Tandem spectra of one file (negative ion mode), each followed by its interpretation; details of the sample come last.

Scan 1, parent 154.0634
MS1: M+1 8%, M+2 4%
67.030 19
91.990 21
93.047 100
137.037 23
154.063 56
The ion is C6H8N3O2-. Confidence 0.92. Retention time: 987 s. CE 53.
Assigned peaks: 67.030 C3H3N2- (loss of C3H5NO2); 93.047 C5H5N2- (loss of CH3NO2); 154.063 C6H8N3O2- (precursor)

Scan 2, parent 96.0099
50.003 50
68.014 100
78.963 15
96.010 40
The ion is C4H2NO2-. Confidence 0.92. Retention time: 1948 s. CE 53.
Assigned peaks: 50.003 C3N- (loss of CH2O2); 68.014 C3H2NO- (loss of CO); 96.010 C4H2NO2- (precursor)

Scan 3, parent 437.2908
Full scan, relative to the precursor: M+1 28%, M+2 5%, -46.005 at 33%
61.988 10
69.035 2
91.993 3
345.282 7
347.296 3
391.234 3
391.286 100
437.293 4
The ion is C25H41O6-. Confidence 1.00. Retention time: 78 s. CE 53.
Assigned peaks: 391.286 C24H39O4- (loss of CH2O2); 437.293 C25H41O6- (precursor)

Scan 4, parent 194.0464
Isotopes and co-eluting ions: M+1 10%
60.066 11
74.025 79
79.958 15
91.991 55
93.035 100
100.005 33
The ion is C9H8NO4-. Likely class: Carboxylic acids and derivatives. Confidence 0.98. Retention time: 202 s. CE 53.
Assigned peaks: 74.025 C2H4NO2-; 93.035 C6H5O-

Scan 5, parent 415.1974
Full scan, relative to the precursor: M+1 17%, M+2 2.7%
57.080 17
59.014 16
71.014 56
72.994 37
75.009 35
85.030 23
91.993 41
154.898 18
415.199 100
C20H31O9-; most likely C20H32O9 as [M-H]-. No structure assigned. Confidence 0.91. Retention time: 150 s. CE 53.
Assigned peaks: 59.014 C2H3O2-; 71.014 C3H3O2-; 72.994 C2HO3-; 75.009 C2H3O3-; 85.030 C4H5O2-; 415.199 C20H31O9- (precursor)

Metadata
MS platform: Thermo Q Exactive Orbitrap
Study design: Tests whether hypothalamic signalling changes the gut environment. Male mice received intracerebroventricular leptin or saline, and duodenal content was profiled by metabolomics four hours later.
Run type: pooled QC
This injection: sample source: Quality Control; treatment group: Quality Control; chromatography: HILIC; Merck SeQuant ZIC-HILIC (150 x 2.1 mm, 5 µm)
Project: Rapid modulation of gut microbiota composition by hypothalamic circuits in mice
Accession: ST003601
